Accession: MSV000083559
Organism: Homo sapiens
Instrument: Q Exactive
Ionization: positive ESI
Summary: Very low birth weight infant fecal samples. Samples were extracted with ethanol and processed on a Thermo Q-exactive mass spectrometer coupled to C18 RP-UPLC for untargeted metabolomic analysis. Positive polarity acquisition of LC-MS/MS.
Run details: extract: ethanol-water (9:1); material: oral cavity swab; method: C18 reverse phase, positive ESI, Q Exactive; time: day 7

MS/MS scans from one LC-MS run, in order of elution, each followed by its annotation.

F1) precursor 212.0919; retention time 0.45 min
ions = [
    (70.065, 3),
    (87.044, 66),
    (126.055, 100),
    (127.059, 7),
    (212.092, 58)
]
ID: Composition C10H14NO4+; not identified further. Class: Pyridines and derivatives. Estimated probability 0.99.
Structure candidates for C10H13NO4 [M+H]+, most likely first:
- 4-(3-hydroxy-2-methyl-4-oxo-1-pyridinyl)butanoic acid, Cc1c(O)c(=O)ccn1CCCC(=O)O, p=27%
- not listed, p=73%
Fragment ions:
- 212.092 precursor
- 126.055 C6H8NO2+
- 87.044 C4H7O2+

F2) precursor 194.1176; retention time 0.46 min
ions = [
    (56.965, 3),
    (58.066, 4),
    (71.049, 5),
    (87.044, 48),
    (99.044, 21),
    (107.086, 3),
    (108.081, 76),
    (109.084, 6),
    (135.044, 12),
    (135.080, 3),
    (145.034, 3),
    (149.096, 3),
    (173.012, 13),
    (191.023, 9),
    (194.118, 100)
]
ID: Composition C11H16NO2+; not identified further. Estimated probability 0.99.
Fragment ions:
- 194.118 precursor
- 135.044 C8H7O2+
- 108.081 C7H10N+
- 107.086 C8H11+
- 99.044 C5H7O2+
- 87.044 C4H7O2+
- 71.049 C4H7O+
- 58.066 C3H8N+

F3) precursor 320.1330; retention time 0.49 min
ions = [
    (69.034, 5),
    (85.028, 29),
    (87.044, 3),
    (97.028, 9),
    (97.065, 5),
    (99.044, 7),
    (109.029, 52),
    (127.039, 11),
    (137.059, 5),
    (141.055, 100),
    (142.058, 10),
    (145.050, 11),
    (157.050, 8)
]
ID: Likely formula C13H18O8 ([M+NH4]+, ion C13H22NO8+). Class: Organooxygen compounds. Estimated probability 0.98.
Structure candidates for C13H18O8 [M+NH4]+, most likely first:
- Methoxybenzenediol + O-Hex, COc1cc(O)ccc1OC1OC(CO)C(O)C(O)C1O, p=26%
- COc1cc(O)cc(OC2OC(CO)C(O)C(O)C2O)c1, p=13%
- Tachioside, COc1cc(OC2OC(CO)C(O)C(O)C2O)ccc1O, p=12%
- COc1ccc(O)c(OC2OC(CO)C(O)C(O)C2O)c1, p=7%
- COc1c(O)cccc1OC1OC(CO)C(O)C(O)C1O, p=6%
- not listed, p=36%
Fragment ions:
- 157.050 C7H9O4+
- 145.050 C6H9O4+
- 141.055 C7H9O3+
- 137.059 C8H9O2+
- 127.039 C6H7O3+
- 109.029 C6H5O2+
- 99.044 C5H7O2+
- 97.065 C6H9O+
- 97.028 C5H5O2+
- 85.028 C4H5O2+
- 69.034 C4H5O+

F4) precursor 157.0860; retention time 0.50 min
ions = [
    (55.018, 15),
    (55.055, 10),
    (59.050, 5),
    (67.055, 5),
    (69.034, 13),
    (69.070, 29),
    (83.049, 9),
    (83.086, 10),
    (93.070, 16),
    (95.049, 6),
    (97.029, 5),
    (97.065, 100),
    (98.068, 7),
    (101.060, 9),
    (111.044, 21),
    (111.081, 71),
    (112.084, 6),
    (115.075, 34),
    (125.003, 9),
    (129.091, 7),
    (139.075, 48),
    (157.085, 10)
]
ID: Composition C8H13O3+; not identified further. Estimated probability 1.00.
Fragment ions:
- 157.085 precursor
- 139.075 C8H11O2+
- 129.091 C7H13O2+
- 115.075 C6H11O2+
- 111.081 C7H11O+
- 111.044 C6H7O2+
- 101.060 C5H9O2+
- 97.065 C6H9O+
- 97.029 C5H5O2+
- 95.049 C6H7O+
- 93.070 C7H9+
- 83.086 C6H11+
- 83.049 C5H7O+
- 69.070 C5H9+
- 69.034 C4H5O+
- 67.055 C5H7+
- 59.050 C3H7O+
- 55.055 C4H7+
- 55.018 C3H3O+

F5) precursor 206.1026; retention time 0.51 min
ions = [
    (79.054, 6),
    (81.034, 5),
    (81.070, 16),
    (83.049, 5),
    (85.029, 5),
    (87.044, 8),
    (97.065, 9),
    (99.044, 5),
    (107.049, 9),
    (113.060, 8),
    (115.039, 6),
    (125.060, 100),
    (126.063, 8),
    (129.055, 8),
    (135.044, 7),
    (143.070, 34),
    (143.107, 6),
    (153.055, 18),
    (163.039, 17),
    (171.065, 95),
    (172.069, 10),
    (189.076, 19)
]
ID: Likely formula C8H12O5 ([M+NH4]+, ion C8H16NO5+). Estimated probability 0.99.
Fragment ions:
- 189.076 C8H13O5+
- 171.065 C8H11O4+
- 153.055 C8H9O3+
- 143.070 C7H11O3+
- 135.044 C8H7O2+
- 129.055 C6H9O3+
- 125.060 C7H9O2+
- 115.039 C5H7O3+
- 113.060 C6H9O2+
- 107.049 C7H7O+
- 99.044 C5H7O2+
- 97.065 C6H9O+
- 87.044 C4H7O2+
- 85.029 C4H5O2+
- 83.049 C5H7O+
- 81.070 C6H9+
- 81.034 C5H5O+
- 79.054 C6H7+

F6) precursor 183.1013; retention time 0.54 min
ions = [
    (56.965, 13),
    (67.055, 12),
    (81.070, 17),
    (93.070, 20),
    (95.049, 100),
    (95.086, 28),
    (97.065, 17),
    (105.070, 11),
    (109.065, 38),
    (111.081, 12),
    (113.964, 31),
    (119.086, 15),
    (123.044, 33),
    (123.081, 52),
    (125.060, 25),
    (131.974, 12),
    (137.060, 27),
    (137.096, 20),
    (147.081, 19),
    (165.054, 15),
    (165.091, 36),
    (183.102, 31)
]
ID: Composition C10H15O3+; not identified further. Estimated probability 0.97.
Fragment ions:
- 183.102 precursor
- 165.091 C10H13O2+
- 147.081 C10H11O+
- 137.096 C9H13O+
- 137.060 C8H9O2+
- 125.060 C7H9O2+
- 123.044 C7H7O2+
- 119.086 C9H11+
- 111.081 C7H11O+
- 109.065 C7H9O+
- 105.070 C8H9+
- 97.065 C6H9O+
- 95.086 C7H11+
- 95.049 C6H7O+
- 93.070 C7H9+
- 81.070 C6H9+
- 67.055 C5H7+

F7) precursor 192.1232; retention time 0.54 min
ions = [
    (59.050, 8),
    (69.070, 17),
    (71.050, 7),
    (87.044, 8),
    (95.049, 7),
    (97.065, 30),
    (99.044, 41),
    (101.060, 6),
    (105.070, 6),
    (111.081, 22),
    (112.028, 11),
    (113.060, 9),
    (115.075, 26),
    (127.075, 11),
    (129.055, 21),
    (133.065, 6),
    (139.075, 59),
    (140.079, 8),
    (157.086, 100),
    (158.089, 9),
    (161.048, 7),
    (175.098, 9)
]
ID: Composition C8H18NO4+; not identified further. Estimated probability 1.00.
Fragment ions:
- 157.086 C8H13O3+
- 139.075 C8H11O2+
- 129.055 C6H9O3+
- 127.075 C7H11O2+
- 115.075 C6H11O2+
- 113.060 C6H9O2+
- 111.081 C7H11O+
- 101.060 C5H9O2+
- 99.044 C5H7O2+
- 97.065 C6H9O+
- 95.049 C6H7O+
- 87.044 C4H7O2+
- 71.050 C4H7O+
- 69.070 C5H9+
- 59.050 C3H7O+

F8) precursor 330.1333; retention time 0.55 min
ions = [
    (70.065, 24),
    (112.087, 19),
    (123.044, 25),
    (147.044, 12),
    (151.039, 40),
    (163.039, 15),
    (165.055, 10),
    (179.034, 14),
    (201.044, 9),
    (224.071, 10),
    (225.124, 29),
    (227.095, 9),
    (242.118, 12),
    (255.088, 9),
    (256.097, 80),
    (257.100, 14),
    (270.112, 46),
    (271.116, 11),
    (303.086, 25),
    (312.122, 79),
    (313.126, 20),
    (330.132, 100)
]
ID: Composition C18H20NO5+; not identified further. Estimated probability 0.92.
Fragment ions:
- 330.132 precursor
- 312.122 C18H18NO4+
- 270.112 C16H16NO3+
- 256.097 C15H14NO3+
- 255.088 C15H13NO3+•
- 242.118 C15H16NO2+
- 227.095 C14H13NO2+•
- 224.071 C14H10NO2+
- 179.034 C9H7O4+
- 165.055 C9H9O3+
- 163.039 C9H7O3+
- 151.039 C8H7O3+
- 147.044 C9H7O2+
- 123.044 C7H7O2+
- 70.065 C4H8N+

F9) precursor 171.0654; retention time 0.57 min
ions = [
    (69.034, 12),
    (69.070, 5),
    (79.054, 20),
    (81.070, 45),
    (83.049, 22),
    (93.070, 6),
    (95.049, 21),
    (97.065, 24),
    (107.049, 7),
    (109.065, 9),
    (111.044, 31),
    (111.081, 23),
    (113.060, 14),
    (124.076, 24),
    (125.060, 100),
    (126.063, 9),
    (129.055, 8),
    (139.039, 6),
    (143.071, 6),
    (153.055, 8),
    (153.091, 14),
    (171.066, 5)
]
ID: Composition C8H11O4+; not identified further. Estimated probability 1.00.
Fragment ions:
- 171.066 precursor
- 153.055 C8H9O3+
- 143.071 C7H11O3+
- 139.039 C7H7O3+
- 129.055 C6H9O3+
- 125.060 C7H9O2+
- 113.060 C6H9O2+
- 111.044 C6H7O2+
- 109.065 C7H9O+
- 107.049 C7H7O+
- 97.065 C6H9O+
- 95.049 C6H7O+
- 93.070 C7H9+
- 83.049 C5H7O+
- 81.070 C6H9+
- 79.054 C6H7+
- 69.070 C5H9+
- 69.034 C4H5O+

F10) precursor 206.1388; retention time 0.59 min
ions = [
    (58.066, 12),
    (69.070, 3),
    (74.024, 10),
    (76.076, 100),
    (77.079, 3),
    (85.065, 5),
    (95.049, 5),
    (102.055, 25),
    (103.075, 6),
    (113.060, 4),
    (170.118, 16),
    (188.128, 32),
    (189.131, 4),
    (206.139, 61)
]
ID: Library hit: Dexpanthenol; C9H19NO4; [M+H]+; CC(C)(CO)C(O)C(=O)NCCCO. Class: Lipids and lipid-like molecules > Fatty Acyls.
Fragment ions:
- 206.139 precursor
- 188.128 C9H18NO3+
- 170.118 C9H16NO2+
- 113.060 C6H9O2+
- 103.075 C5H11O2+ (piece *C(O)C(C)(C)CO)
- 102.055 C4H8NO2+ (piece *C(=O)NCCCO)
- 95.049 C6H7O+
- 85.065 C5H9O+
- 76.076 C3H10NO+
- 74.024 C2H4NO2+
- 69.070 C5H9+
- 58.066 C3H8N+

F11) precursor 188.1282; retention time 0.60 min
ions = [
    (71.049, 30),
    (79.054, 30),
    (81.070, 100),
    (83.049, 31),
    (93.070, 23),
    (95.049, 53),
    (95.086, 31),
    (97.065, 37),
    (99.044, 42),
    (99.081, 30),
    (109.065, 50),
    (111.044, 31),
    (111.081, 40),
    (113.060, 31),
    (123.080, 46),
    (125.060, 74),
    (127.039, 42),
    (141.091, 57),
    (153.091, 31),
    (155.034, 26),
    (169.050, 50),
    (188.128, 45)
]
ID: Likely formula C9H14O3 ([M+NH4]+, ion C9H18NO3+). Estimated probability 0.95.
Fragment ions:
- 188.128 precursor
- 153.091 C9H13O2+
- 141.091 C8H13O2+
- 125.060 C7H9O2+
- 113.060 C6H9O2+
- 111.081 C7H11O+
- 111.044 C6H7O2+
- 109.065 C7H9O+
- 99.081 C6H11O+
- 99.044 C5H7O2+
- 97.065 C6H9O+
- 95.086 C7H11+
- 95.049 C6H7O+
- 93.070 C7H9+
- 83.049 C5H7O+
- 81.070 C6H9+
- 79.054 C6H7+
- 71.049 C4H7O+

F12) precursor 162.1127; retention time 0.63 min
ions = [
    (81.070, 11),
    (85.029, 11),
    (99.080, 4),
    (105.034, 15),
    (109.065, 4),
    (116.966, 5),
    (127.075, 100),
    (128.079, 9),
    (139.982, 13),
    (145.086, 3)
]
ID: Likely formula C7H12O3 ([M+NH4]+, ion C7H16NO3+). Estimated probability 0.96.
Fragment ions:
- 127.075 C7H11O2+
- 109.065 C7H9O+
- 99.080 C6H11O+
- 85.029 C4H5O2+
- 81.070 C6H9+

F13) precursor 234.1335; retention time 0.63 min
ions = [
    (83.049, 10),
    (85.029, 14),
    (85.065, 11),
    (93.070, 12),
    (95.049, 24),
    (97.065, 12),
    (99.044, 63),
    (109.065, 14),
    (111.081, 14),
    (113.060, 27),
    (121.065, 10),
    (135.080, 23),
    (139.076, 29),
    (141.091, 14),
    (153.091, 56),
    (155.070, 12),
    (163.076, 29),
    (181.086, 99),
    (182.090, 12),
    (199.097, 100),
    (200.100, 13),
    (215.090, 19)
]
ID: Likely formula C10H16O5 ([M+NH4]+, ion C10H20NO5+). Estimated probability 0.98.
Fragment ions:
- 199.097 C10H15O4+
- 181.086 C10H13O3+
- 163.076 C10H11O2+
- 155.070 C8H11O3+
- 153.091 C9H13O2+
- 141.091 C8H13O2+
- 139.076 C8H11O2+
- 121.065 C8H9O+
- 113.060 C6H9O2+
- 111.081 C7H11O+
- 109.065 C7H9O+
- 99.044 C5H7O2+
- 97.065 C6H9O+
- 95.049 C6H7O+
- 93.070 C7H9+
- 85.065 C5H9O+
- 85.029 C4H5O2+
- 83.049 C5H7O+

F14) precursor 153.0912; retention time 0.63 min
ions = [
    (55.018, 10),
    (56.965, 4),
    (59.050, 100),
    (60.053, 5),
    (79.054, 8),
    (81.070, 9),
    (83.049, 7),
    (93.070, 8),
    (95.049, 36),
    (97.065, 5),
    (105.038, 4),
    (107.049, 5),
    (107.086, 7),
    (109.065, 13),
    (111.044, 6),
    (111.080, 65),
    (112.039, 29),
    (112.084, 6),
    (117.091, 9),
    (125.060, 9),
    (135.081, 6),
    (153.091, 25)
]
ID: Composition C9H13O2+; not identified further. Estimated probability 0.98.
Fragment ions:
- 153.091 precursor
- 125.060 C7H9O2+
- 111.080 C7H11O+
- 111.044 C6H7O2+
- 109.065 C7H9O+
- 107.086 C8H11+
- 107.049 C7H7O+
- 97.065 C6H9O+
- 95.049 C6H7O+
- 93.070 C7H9+
- 83.049 C5H7O+
- 81.070 C6H9+
- 79.054 C6H7+
- 59.050 C3H7O+
- 55.018 C3H3O+

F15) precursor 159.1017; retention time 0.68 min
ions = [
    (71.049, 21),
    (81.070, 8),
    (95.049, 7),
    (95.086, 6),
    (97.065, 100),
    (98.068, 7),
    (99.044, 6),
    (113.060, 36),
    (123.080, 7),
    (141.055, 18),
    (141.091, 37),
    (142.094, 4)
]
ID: Likely formula C8H14O3 ([M+H]+, ion C8H15O3+). Estimated probability 0.87.
Structure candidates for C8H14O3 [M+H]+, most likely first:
- 7-keto-n-caprylic acid, CC(=O)CCCCCC(=O)O, p=10%
- 3-(oxan-3-yl)propanoic acid, O=C(O)CCC1CCCOC1, p=6%
- 2-(2,5-dimethyloxolan-3-yl)acetic acid, CC1CC(CC(=O)O)C(C)O1, p=4%
- not listed, p=80%
Fragment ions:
- 141.091 C8H13O2+
- 113.060 C6H9O2+
- 99.044 C5H7O2+
- 97.065 C6H9O+
- 95.086 C7H11+
- 95.049 C6H7O+
- 81.070 C6H9+
- 71.049 C4H7O+

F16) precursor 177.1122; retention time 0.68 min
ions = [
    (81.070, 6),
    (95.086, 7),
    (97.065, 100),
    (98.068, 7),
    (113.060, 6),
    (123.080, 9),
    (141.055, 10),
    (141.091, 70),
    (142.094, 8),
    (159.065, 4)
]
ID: Likely formula C8H16O4 ([M+H]+, ion C8H17O4+). Estimated probability 0.96.
Structure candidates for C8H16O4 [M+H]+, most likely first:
- CC(O)C1(O)CCC(O)OC1C (in silico), p=8%
- 2,3-Dihydropyrenophorolic acid, CC(O)CCC(O)CCC(=O)O, p=4%
- not listed, p=88%
Fragment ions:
- 141.091 C8H13O2+
- 113.060 C6H9O2+
- 97.065 C6H9O+
- 95.086 C7H11+
- 81.070 C6H9+

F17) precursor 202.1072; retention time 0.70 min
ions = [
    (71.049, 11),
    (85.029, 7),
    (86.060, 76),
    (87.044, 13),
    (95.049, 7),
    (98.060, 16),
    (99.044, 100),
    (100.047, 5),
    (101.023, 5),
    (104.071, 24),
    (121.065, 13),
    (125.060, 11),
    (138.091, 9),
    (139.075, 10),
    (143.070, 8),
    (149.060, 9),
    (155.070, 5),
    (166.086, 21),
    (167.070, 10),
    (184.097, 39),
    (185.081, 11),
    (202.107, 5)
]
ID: Composition C9H16NO4+; not identified further. Estimated probability 1.00.
Fragment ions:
- 202.107 precursor
- 185.081 C9H13O4+
- 184.097 C9H14NO3+
- 167.070 C9H11O3+
- 166.086 C9H12NO2+
- 155.070 C8H11O3+
- 149.060 C9H9O2+
- 143.070 C7H11O3+
- 139.075 C8H11O2+
- 138.091 C8H12NO+
- 125.060 C7H9O2+
- 121.065 C8H9O+
- 104.071 C4H10NO2+
- 101.023 C4H5O3+
- 99.044 C5H7O2+
- 98.060 C5H8NO+
- 95.049 C6H7O+
- 87.044 C4H7O2+
- 86.060 C4H8NO+
- 85.029 C4H5O2+
- 71.049 C4H7O+

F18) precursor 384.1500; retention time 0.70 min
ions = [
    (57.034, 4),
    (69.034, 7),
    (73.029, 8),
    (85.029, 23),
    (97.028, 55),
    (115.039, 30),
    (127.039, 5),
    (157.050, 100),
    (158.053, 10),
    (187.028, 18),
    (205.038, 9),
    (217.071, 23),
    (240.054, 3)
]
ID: Likely formula C14H22O11 ([M+NH4]+, ion C14H26NO11+). Class: Organooxygen compounds. Estimated probability 0.98.
Fragment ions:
- 217.071 C9H13O6+
- 157.050 C7H9O4+
- 127.039 C6H7O3+
- 115.039 C5H7O3+
- 97.028 C5H5O2+
- 85.029 C4H5O2+
- 73.029 C3H5O2+
- 69.034 C4H5O+

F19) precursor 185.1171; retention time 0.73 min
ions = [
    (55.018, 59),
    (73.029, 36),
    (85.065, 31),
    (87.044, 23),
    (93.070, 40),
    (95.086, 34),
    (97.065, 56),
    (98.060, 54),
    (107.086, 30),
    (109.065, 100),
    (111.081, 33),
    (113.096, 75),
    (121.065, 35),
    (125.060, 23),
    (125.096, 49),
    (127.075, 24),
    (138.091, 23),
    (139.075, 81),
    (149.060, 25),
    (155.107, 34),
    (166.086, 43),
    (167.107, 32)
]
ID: Composition C10H17O3+; not identified further. Estimated probability 0.98.
Fragment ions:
- 167.107 C10H15O2+
- 155.107 C9H15O2+
- 139.075 C8H11O2+
- 127.075 C7H11O2+
- 125.060 C7H9O2+
- 121.065 C8H9O+
- 113.096 C7H13O+
- 111.081 C7H11O+
- 109.065 C7H9O+
- 107.086 C8H11+
- 97.065 C6H9O+
- 95.086 C7H11+
- 93.070 C7H9+
- 87.044 C4H7O2+
- 85.065 C5H9O+
- 73.029 C3H5O2+
- 55.018 C3H3O+

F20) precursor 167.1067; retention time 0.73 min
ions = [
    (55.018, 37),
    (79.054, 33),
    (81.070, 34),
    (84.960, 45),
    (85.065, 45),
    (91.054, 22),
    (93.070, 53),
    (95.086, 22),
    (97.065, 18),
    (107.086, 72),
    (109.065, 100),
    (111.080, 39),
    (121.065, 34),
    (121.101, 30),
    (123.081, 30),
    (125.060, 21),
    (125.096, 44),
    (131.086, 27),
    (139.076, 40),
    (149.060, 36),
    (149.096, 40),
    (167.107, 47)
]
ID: Composition C10H15O2+; not identified further. Estimated probability 1.00. Possibly an in-source product of F19.
Fragment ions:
- 167.107 precursor
- 149.096 C10H13O+
- 139.076 C8H11O2+
- 131.086 C10H11+
- 125.060 C7H9O2+
- 121.101 C9H13+
- 121.065 C8H9O+
- 111.080 C7H11O+
- 109.065 C7H9O+
- 107.086 C8H11+
- 97.065 C6H9O+
- 95.086 C7H11+
- 93.070 C7H9+
- 91.054 C7H7+
- 85.065 C5H9O+
- 81.070 C6H9+
- 79.054 C6H7+
- 55.018 C3H3O+

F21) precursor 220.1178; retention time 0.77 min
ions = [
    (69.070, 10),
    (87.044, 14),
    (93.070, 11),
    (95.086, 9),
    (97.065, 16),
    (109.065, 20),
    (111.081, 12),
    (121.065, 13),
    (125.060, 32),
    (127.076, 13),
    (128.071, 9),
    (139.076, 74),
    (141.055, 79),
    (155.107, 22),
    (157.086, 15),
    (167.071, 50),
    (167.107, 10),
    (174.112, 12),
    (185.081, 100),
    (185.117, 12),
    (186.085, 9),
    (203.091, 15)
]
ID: Likely formula C9H14O5 ([M+NH4]+, ion C9H18NO5+). Estimated probability 0.96.
Fragment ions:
- 203.091 C9H15O5+
- 185.081 C9H13O4+
- 174.112 C8H16NO3+
- 167.071 C9H11O3+
- 157.086 C8H13O3+
- 141.055 C7H9O3+
- 139.076 C8H11O2+
- 127.076 C7H11O2+
- 125.060 C7H9O2+
- 121.065 C8H9O+
- 111.081 C7H11O+
- 109.065 C7H9O+
- 97.065 C6H9O+
- 95.086 C7H11+
- 93.070 C7H9+
- 87.044 C4H7O2+
- 69.070 C5H9+

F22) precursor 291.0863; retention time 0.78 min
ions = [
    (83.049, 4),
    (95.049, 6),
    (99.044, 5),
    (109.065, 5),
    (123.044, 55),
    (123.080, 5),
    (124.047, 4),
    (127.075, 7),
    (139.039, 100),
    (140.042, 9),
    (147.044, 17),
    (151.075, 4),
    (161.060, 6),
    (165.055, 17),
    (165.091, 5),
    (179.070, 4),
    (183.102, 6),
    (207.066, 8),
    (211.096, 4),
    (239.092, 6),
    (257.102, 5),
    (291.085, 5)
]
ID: Tentative: epicatechin (C15H14O6, [M+H]+), Oc1cc(O)c2c(c1)OC(c1ccc(O)c(O)c1)C(O)C2, or a close isomer. Could also be 3`,4,4`,5,7-Pentahydroxyflavan (Oc1cc(O)c2c(c1)OC(c1ccc(O)c(O)c1)CC2O).
Fragment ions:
- 291.085 precursor
- 207.066 C11H11O4+
- 179.070 C10H11O3+
- 165.055 C9H9O3+
- 161.060 C10H9O2+
- 147.044 C9H7O2+
- 139.039 C7H7O3+
- 123.044 C7H7O2+
- 95.049 C6H7O+

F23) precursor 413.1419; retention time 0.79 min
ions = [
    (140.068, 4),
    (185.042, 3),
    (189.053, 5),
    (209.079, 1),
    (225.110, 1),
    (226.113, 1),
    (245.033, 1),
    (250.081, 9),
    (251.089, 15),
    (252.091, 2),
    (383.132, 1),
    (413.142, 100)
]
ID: Likely formula C17H26O10 ([M+Na]+, ion C17H26NaO10+). Estimated probability 0.99.
Structure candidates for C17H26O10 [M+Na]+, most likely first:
- COc1cc(CC(O)CO)cc(OC)c1OC1OC(CO)C(O)C(O)C1O, p=48%
- not listed, p=52%
Fragment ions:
- 413.142 precursor
- 383.132 C16H24NaO9+
- 251.089 C11H16NaO5+
- 250.081 C11H15NaO5+•
- 225.110 C10H18NaO4+
- 209.079 C9H14NaO4+
- 189.053 C9H10NaO3+
- 185.042 C6H10NaO5+

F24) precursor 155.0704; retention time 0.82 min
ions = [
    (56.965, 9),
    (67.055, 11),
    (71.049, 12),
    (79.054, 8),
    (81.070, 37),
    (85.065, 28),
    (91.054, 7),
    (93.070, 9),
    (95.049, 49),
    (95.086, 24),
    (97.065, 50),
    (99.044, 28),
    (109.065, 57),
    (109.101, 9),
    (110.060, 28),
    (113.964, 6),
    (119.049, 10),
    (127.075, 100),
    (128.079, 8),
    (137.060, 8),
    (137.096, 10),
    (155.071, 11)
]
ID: Composition C8H11O3+; not identified further. Estimated probability 1.00.
Fragment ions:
- 155.071 precursor
- 137.060 C8H9O2+
- 127.075 C7H11O2+
- 119.049 C8H7O+
- 109.065 C7H9O+
- 99.044 C5H7O2+
- 97.065 C6H9O+
- 95.049 C6H7O+
- 93.070 C7H9+
- 91.054 C7H7+
- 85.065 C5H9O+
- 81.070 C6H9+
- 79.054 C6H7+
- 71.049 C4H7O+
- 67.055 C5H7+

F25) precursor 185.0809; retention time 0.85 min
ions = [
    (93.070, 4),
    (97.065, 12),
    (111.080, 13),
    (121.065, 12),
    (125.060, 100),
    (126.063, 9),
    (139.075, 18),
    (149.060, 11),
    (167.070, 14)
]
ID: Likely formula C9H12O4 ([M+H]+, ion C9H13O4+). Estimated probability 0.86.
Fragment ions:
- 167.070 C9H11O3+
- 149.060 C9H9O2+
- 139.075 C8H11O2+
- 125.060 C7H9O2+
- 121.065 C8H9O+
- 111.080 C7H11O+
- 97.065 C6H9O+
- 93.070 C7H9+
